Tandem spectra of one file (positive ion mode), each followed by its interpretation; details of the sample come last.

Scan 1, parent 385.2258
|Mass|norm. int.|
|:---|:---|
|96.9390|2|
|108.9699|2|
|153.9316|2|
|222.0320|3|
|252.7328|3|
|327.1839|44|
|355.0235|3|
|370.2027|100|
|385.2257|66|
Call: The ion is C26H29N2O+. tR 8.1 min.
Assigned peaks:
- 327.1839: C23H23N2+ (C3H6O lost)
- 370.2027: C25H26N2O+•
- 385.2257: C26H29N2O+ (precursor)

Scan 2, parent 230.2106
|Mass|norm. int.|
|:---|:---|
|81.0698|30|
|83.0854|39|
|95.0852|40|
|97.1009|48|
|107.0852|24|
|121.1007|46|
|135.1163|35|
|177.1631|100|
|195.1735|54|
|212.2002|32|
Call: The ion is C13H28NO2+. tR 7.5 min.
Assigned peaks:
- 81.0698: C6H9+
- 83.0854: C6H11+
- 95.0852: C7H11+
- 97.1009: C7H13+
- 107.0852: C8H11+
- 121.1007: C9H13+
- 135.1163: C10H15+ (C3H13NO2 lost)
- 177.1631: C13H21+ (2 H2O + NH3 lost)
- 195.1735: C13H23O+ (H2O + NH3 lost)
- 212.2002: C13H26NO+ (H2O lost)

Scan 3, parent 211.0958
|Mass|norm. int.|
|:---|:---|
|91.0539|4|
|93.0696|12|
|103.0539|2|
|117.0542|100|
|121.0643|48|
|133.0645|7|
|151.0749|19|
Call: Ion C11H15O4+, likely [M+H]+ of C11H14O4; structure open. tR 7.6 min.
Assigned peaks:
- 93.0696: C7H9+
- 117.0542: C5H9O3+ (C6H6O lost)
- 121.0643: C8H9O+ (C3H6O3 lost)
- 133.0645: C9H9O+ (C2H6O3 lost)
- 151.0749: C9H11O2+ (C2H4O2 lost)

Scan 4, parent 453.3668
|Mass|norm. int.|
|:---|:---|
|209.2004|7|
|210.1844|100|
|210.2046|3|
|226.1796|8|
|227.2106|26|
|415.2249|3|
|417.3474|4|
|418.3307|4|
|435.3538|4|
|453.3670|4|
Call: Tentative composition C26H49N2O4+. tR 9.4 min.
Assigned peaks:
- 209.2004: C13H25N2+
- 210.1844: C13H24NO+
- 226.1796: C13H24NO2+
- 227.2106: C13H27N2O+
- 453.3670: C26H49N2O4+ (precursor)

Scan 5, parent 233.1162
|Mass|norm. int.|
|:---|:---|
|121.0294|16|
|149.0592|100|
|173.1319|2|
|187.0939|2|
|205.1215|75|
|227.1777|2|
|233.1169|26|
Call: The ion is C14H17O3+. tR 9.6 min.
Assigned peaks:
- 149.0592: C9H9O2+ (C5H8O lost)
- 205.1215: C13H17O2+ (CO lost)
- 233.1169: C14H17O3+ (precursor)

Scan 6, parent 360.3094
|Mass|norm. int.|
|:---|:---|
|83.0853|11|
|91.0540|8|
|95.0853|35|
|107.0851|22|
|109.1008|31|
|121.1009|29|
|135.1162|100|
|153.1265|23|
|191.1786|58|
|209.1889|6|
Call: Tentative composition C20H42NO4+. tR 9.6 min.
Ranked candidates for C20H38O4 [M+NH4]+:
- 6% 3-hexanoyloxytetradecanoic acid, CCCCCCCCCCCC(CC(=O)O)OC(=O)CCCCC
- 4% 8-hexanoyloxytetradecanoic acid, CCCCCCC(CCCCCCC(=O)O)OC(=O)CCCCC
- 90% none of these
Assigned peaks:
- 83.0853: C6H11+
- 91.0540: C7H7+
- 95.0853: C7H11+
- 107.0851: C8H11+
- 109.1008: C8H13+
- 121.1009: C9H13+
- 135.1162: C10H15+
- 153.1265: C10H17O+
- 191.1786: C14H23+

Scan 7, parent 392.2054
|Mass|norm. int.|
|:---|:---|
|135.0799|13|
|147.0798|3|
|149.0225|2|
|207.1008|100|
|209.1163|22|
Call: The ion is C21H30NO6+. tR 8.6 min.
Assigned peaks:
- 135.0799: C9H11O+
- 207.1008: C12H15O3+
- 209.1163: C12H17O3+

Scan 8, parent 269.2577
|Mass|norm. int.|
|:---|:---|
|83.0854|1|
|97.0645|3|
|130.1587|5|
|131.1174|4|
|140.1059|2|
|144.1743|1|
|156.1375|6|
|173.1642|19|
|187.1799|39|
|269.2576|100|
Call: Ion C16H33N2O+, likely [M+H]+ of C16H32N2O; structure open. tR 8.7 min.
Ranked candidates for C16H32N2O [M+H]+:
- 8% CCCCCCCCNC(=O)CNC1CCCCC1 (in silico)
- 5% 1-cyclohexyl-3-nonylurea, CCCCCCCCCNC(=O)NC1CCCCC1
- 87% none of these
Assigned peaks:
- 97.0645: C6H9O+
- 130.1587: C8H20N+
- 131.1174: C6H15N2O+
- 156.1375: C9H18NO+
- 173.1642: C9H21N2O+ (C7H12 lost)
- 187.1799: C10H23N2O+ (C6H10 lost)
- 269.2576: C16H33N2O+ (precursor)

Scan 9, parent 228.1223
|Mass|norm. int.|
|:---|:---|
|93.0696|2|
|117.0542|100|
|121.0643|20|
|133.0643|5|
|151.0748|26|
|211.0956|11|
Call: The ion is C11H18NO4+. tR 7.5 min.
Assigned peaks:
- 117.0542: C5H9O3+
- 121.0643: C8H9O+
- 133.0643: C9H9O+ (C2H9NO3 lost)
- 151.0748: C9H11O2+ (C2H7NO2 lost)
- 211.0956: C11H15O4+ (NH3 lost)

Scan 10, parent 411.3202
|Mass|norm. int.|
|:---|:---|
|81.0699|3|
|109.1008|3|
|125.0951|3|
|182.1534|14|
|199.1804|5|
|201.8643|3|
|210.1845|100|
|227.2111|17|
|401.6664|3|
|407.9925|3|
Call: The ion is C23H43N2O4+. tR 9.6 min.
Assigned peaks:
- 182.1534: C11H20NO+
- 199.1804: C11H23N2O+
- 210.1845: C13H24NO+
- 227.2111: C13H27N2O+

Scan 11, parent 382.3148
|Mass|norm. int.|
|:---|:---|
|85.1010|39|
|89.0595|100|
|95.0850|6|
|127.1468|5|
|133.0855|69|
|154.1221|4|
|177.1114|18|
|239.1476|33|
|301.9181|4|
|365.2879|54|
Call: Ion C19H44NO6+, likely [M+NH4]+ of C19H40O6; structure open. tR 9.8 min.
Ranked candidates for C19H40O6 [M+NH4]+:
- 30% 3,6,9,12,15-Pentaoxatetracosan-1-ol, CCCCCCCCCOCCOCCOCCOCCOCCO
- 5% CC(C)CCCCCCOCCOCCOCCOCCOCCO
- 3% CCCCCC(C)CCOCCOCCOCCOCCOCCO
- 62% none of these
Assigned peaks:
- 85.1010: C6H13+
- 89.0595: C4H9O2+
- 95.0850: C7H11+
- 127.1468: C9H19+
- 133.0855: C6H13O3+
- 154.1221: C9H16NO+
- 177.1114: C8H17O4+
- 239.1476: C10H23O6+
- 365.2879: C19H41O6+ (NH3 lost)

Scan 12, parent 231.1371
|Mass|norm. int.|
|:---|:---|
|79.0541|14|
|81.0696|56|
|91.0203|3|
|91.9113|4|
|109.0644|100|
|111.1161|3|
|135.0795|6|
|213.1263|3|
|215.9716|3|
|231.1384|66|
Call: The ion is C15H19O2+. tR 9.4 min.
Assigned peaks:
- 79.0541: C6H7+
- 81.0696: C6H9+
- 109.0644: C7H9O+
- 135.0795: C9H11O+ (C6H8O lost)
- 231.1384: C15H19O2+ (precursor)

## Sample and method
Source given for the study: environmental samples
Mass spectrometer: Q Exactive
Sample: extract: solid phase extraction (PPL), methanol; method: C18 reverse phase, positive mode, Q Exactive; material: soil dissolved organic matter
Study: Soil DOM
